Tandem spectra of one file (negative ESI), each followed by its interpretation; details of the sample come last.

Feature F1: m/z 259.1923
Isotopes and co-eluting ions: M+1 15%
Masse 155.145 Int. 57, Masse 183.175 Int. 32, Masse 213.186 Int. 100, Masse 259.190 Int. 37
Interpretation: Composition C14H27O4-; not identified further. Eluted at 362 s.

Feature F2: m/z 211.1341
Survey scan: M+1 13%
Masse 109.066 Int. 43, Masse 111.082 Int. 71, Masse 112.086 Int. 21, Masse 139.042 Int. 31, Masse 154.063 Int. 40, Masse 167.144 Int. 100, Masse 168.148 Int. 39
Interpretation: Assigned ions: 167.144 C11H19O-, 111.082 C7H11O-. C12H19O3-; most likely C12H20O3 as [M-H]-. No structure assigned. Eluted at 407 s.
Candidates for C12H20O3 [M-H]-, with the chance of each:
  6% 2-tert-butyl-5,5-dimethyl-4-oxohex-2-enoic acid, CC(C)(C)C(=O)C=C(C(=O)O)C(C)(C)C
  6% 3,3-bis(2-methylpropyl)oxolane-2,5-dione, CC(C)CC1(CC(C)C)CC(=O)OC1=O
  6% 3,5-ditert-butyl-5-hydroxyfuran-2-one, CC(C)(C)C1=CC(O)(C(C)(C)C)OC1=O
  3% 3,4-ditert-butyloxolane-2,5-dione, CC(C)(C)C1C(=O)OC(=O)C1C(C)(C)C
  79% not listed

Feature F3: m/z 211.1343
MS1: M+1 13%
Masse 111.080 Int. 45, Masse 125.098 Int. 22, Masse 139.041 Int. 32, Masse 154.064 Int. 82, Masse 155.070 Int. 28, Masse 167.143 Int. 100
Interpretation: Fragment formulas: 167.143 C11H19O-, 125.098 C8H13O-. C12H19O3-; most likely C12H20O3 as [M-H]-. No structure assigned. Eluted at 410 s.
Candidates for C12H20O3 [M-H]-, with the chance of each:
  6% 2-tert-butyl-5,5-dimethyl-4-oxohex-2-enoic acid, CC(C)(C)C(=O)C=C(C(=O)O)C(C)(C)C
  6% 3,3-bis(2-methylpropyl)oxolane-2,5-dione, CC(C)CC1(CC(C)C)CC(=O)OC1=O
  6% 3,5-ditert-butyl-5-hydroxyfuran-2-one, CC(C)(C)C1=CC(O)(C(C)(C)C)OC1=O
  3% 3,4-ditert-butyloxolane-2,5-dione, CC(C)(C)C1C(=O)OC(=O)C1C(C)(C)C
  79% not listed

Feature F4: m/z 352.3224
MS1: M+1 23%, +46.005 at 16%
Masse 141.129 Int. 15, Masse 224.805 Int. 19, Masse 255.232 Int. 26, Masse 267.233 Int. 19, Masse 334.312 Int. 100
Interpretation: Fragment formulas: 334.312 C22H40NO-, 267.233 C17H31O2-, 255.232 C16H31O2-, 141.129 C9H17O-. Composition C22H42NO2-; not identified further. Eluted at 527 s.

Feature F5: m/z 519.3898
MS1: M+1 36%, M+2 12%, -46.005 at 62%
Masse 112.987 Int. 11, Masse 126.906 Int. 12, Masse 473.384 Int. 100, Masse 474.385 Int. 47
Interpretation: Composition C28H55O8-; not identified further. Eluted at 571 s.

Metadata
Species: Asparagopsis taxiformis
MS platform: Bruker timsTOF
Material: gametophyte thalli
Time: Spring
Sampling year: 2023
Sample metadata: site: Shikmona; temp: 21; sample source: sample
Project: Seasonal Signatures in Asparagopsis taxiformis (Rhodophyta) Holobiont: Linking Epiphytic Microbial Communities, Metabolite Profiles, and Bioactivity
